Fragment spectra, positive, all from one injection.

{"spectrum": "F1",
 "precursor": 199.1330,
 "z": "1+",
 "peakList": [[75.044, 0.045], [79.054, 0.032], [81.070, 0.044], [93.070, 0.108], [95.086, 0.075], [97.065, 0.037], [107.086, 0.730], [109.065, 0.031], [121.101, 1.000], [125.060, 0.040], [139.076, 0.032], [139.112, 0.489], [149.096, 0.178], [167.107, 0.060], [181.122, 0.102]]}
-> C11H19O3+; most likely C11H18O3 as [M+H]+. No structure assigned. (p = 0.84). RT 346 s.
Fragment ions: 181.122 = C11H17O2+ loss of H2O; 167.107 = C10H15O2+ loss of CH4O; 149.096 = C10H13O+ loss of CH6O2; 139.112 = C9H15O+ loss of C2H4O2; 125.060 = C7H9O2+ loss of C4H10O; 121.101 = C9H13+ loss of C2H6O3; 107.086 = C8H11+ loss of C3H8O3; 95.086 = C7H11+ loss of C4H8O3; 93.070 = C7H9+ loss of C4H10O3; 81.070 = C6H9+ loss of C5H10O3; 75.044 = C3H7O2+ loss of C8H12O

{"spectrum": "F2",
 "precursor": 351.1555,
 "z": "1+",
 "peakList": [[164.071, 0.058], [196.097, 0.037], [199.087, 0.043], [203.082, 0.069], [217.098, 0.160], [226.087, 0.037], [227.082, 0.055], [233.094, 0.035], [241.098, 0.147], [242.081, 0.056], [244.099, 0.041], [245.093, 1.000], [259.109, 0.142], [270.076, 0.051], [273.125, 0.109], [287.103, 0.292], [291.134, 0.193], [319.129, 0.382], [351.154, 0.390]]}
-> Ion formula C17H23N2O6+; adduct and structure open. (p = 0.98). RT 357 s.
Fragment ions: 351.154 = precursor; 319.129 = C16H19N2O5+ loss of CH4O; 291.134 = C15H19N2O4+ loss of C2H4O2; 287.103 = C15H15N2O4+ loss of C2H8O2; 273.125 = C15H17N2O3+ loss of C2H6O3; 270.076 = C15H12NO4+ loss of C2H11NO2; 259.109 = C14H15N2O3+ loss of C3H8O3; 245.093 = C13H13N2O3+ loss of C4H10O3; 242.081 = C14H12NO3+ loss of C3H11NO3; 241.098 = C14H13N2O2+ loss of C3H10O4; 217.098 = C12H13N2O2+ loss of C5H10O4; 203.082 = C11H11N2O2+ loss of C6H12O4; 199.087 = C12H11N2O+ loss of C5H12O5; 164.071 = C9H10NO2+ loss of C8H13NO4

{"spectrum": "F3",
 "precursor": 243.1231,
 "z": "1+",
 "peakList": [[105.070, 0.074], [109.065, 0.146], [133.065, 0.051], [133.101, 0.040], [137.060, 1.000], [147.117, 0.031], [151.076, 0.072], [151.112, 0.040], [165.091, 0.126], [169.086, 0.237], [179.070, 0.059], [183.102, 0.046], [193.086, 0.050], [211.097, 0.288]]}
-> C12H19O5+; most likely C12H18O5 as [M+H]+. No structure assigned. (p = 0.94). RT 357 s.
Fragment ions: 211.097 = C11H15O4+ loss of CH4O; 193.086 = C11H13O3+ loss of CH6O2; 183.102 = C10H15O3+ loss of C2H4O2; 179.070 = C10H11O3+ loss of C2H8O2; 169.086 = C9H13O3+ loss of C3H6O2; 165.091 = C10H13O2+ loss of C2H6O3; 151.112 = C10H15O+ loss of C2H4O4; 151.076 = C9H11O2+ loss of C3H8O3; 137.060 = C8H9O2+ loss of C4H10O3; 133.065 = C9H9O+ loss of C3H10O4; 109.065 = C7H9O+ loss of C5H10O4; 105.070 = C8H9+ loss of C4H10O5

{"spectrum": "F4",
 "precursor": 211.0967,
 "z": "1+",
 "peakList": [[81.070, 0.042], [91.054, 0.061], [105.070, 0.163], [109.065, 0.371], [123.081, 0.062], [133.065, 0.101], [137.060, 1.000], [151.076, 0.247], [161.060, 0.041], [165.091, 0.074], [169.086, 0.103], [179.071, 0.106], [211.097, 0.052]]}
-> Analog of Terrein (CCCC1CC(=O)C(=O)C1=O); mass difference +56.0262, +C3H4O. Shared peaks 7, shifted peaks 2. So [M+H]+ of C11H14O4. The link is tentative. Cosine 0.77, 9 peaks. May be an in-source fragment of F3. RT 361 s.
Fragment ions: 211.097 = precursor; 165.091 = C10H13O2+ loss of CH2O2; 151.076 = C9H11O2+ loss of C2H4O2; 137.060 = C8H9O2+ loss of C3H6O2; 109.065 = C7H9O+ loss of C4H6O3; 91.054 = C7H7+ loss of C4H8O4; 81.070 = C6H9+ loss of C5H6O4

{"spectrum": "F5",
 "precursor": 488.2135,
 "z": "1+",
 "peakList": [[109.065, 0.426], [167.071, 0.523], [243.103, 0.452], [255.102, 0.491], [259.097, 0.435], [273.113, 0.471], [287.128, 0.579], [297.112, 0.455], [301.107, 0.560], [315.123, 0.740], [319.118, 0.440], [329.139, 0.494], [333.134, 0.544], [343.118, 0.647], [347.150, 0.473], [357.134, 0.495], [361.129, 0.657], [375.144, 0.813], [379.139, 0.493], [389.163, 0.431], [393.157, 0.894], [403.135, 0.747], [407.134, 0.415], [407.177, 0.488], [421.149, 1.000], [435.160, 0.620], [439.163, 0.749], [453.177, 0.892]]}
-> Ion formula C22H34NO11+; adduct and structure open. (p = 0.99). RT 363 s.
Fragment ions: 453.177 = C22H29O10+ loss of H2O + NH3; 421.149 = C21H25O9+ loss of CH9NO2; 407.134 = C20H23O9+ loss of C2H11NO2; 379.139 = C19H23O8+ loss of C3H11NO3; 375.144 = C20H23O7+ loss of C2H11NO4; 361.129 = C19H21O7+ loss of C3H13NO4; 357.134 = C20H21O6+ loss of C2H13NO5; 347.150 = C19H23O6+ loss of C3H11NO5; 343.118 = C19H19O6+ loss of C3H15NO5; 329.139 = C19H21O5+ loss of C3H13NO6; 259.097 = C15H15O4+; 255.102 = C16H15O3+; 243.103 = C15H15O3+; 167.071 = C9H11O3+; 109.065 = C7H9O+

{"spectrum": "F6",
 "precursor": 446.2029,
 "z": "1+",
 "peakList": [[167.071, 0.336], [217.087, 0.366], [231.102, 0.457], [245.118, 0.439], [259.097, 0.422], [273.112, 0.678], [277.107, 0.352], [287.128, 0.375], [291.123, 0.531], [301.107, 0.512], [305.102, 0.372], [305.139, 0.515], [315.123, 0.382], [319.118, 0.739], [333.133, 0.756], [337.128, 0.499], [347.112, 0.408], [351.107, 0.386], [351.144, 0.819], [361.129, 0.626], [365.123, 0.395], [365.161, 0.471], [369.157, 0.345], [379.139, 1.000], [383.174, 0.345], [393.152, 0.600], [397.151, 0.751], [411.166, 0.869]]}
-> C20H32NO10+; most likely C20H28O10 as [M+NH4]+. No structure assigned. (p = 0.97). RT 365 s.
Fragment ions: 411.166 = C20H27O9+ loss of H2O + NH3; 397.151 = C19H25O9+ loss of CH7NO; 379.139 = C19H23O8+ loss of CH9NO2; 365.161 = C19H25O7+ loss of CH7NO3; 365.123 = C18H21O8+ loss of C2H11NO2; 361.129 = C19H21O7+ loss of CH11NO3; 351.144 = C18H23O7+ loss of C2H9NO3; 351.107 = C17H19O8+ loss of C3H13NO2; 347.112 = C18H19O7+ loss of C2H13NO3; 337.128 = C17H21O7+ loss of C3H11NO3; 333.133 = C18H21O6+ loss of C2H11NO4; 319.118 = C17H19O6+ loss of C3H13NO4; 315.123 = C18H19O5+ loss of C2H13NO5; 305.139 = C17H21O5+ loss of C3H11NO5; 301.107 = C17H17O5+ loss of C3H15NO5; 287.128 = C17H19O4+ loss of C3H13NO6; 245.118 = C15H17O3+; 231.102 = C14H15O3+; 217.087 = C13H13O3+; 167.071 = C9H11O3+

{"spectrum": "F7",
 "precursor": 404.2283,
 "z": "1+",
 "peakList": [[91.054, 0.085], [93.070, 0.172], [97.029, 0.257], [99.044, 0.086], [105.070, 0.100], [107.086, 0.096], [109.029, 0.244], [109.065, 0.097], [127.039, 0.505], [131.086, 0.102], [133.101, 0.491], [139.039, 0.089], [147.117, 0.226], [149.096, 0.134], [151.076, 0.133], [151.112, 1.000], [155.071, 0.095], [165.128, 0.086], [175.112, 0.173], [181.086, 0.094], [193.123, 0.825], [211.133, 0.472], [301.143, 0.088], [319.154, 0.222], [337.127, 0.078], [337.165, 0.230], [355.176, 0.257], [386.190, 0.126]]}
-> C19H34NO8+; most likely C19H30O8 as [M+NH4]+. No structure assigned. (p = 0.98). RT 367 s.
Fragment ions: 355.176 = C18H27O7+ loss of CH7NO; 337.165 = C18H25O6+ loss of CH9NO2; 319.154 = C18H23O5+ loss of CH11NO3; 211.133 = C12H19O3+ loss of C7H15NO5; 193.123 = C12H17O2+; 181.086 = C10H13O3+; 175.112 = C12H15O+; 165.128 = C11H17O+; 155.071 = C8H11O3+; 151.112 = C10H15O+; 151.076 = C9H11O2+; 149.096 = C10H13O+; 147.117 = C11H15+; 139.039 = C7H7O3+; 133.101 = C10H13+; 131.086 = C10H11+; 127.039 = C6H7O3+; 109.065 = C7H9O+; 109.029 = C6H5O2+; 107.086 = C8H11+; 105.070 = C8H9+; 99.044 = C5H7O2+; 97.029 = C5H5O2+; 93.070 = C7H9+; 91.054 = C7H7+
Ranked candidates for C19H30O8 [M+NH4]+: CCC=CCC1C(=O)CCC1CC(=O)OCC1OC(OC)C(O)C(O)C1O (in silico): 16%; other: 84%

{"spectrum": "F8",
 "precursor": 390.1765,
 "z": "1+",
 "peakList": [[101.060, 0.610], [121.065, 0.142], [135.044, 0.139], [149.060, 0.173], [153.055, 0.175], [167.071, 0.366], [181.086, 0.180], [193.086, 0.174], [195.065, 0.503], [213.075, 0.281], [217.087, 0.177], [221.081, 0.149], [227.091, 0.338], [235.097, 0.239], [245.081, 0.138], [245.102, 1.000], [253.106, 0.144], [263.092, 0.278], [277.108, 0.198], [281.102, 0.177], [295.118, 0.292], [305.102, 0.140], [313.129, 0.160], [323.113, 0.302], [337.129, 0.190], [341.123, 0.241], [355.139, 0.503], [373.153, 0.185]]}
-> C17H28NO9+; most likely C17H24O9 as [M+NH4]+. No structure assigned. (p = 0.99). RT 370 s.
Fragment ions: 355.139 = C17H23O8+ loss of H2O + NH3; 341.123 = C16H21O8+ loss of CH7NO; 337.129 = C17H21O7+ loss of 2 H2O + NH3; 323.113 = C16H19O7+ loss of CH9NO2; 313.129 = C15H21O7+ loss of C2H7NO2; 305.102 = C16H17O6+ loss of CH11NO3; 295.118 = C15H19O6+ loss of C2H9NO3; 281.102 = C14H17O6+ loss of C3H11NO3; 277.108 = C15H17O5+ loss of C2H11NO4; 263.092 = C14H15O5+ loss of C3H13NO4; 245.102 = C11H17O6+ loss of C6H11NO3; 245.081 = C14H13O4+ loss of C3H15NO5; 213.075 = C10H13O5+ loss of C7H15NO4; 195.065 = C10H11O4+ loss of C7H17NO5; 193.086 = C11H13O3+ loss of C6H15NO6; 181.086 = C10H13O3+; 167.071 = C9H11O3+; 153.055 = C8H9O3+; 149.060 = C9H9O2+; 135.044 = C8H7O2+; 121.065 = C8H9O+; 101.060 = C5H9O2+

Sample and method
Source given for the study: Ocean Environmental Samples
Instrument: Q Exactive
Method: Q Exactive
Setting: ocean, CCE P2107 cruise
Dataset: 220420 CCEP2107JA EnvMetabOrbi
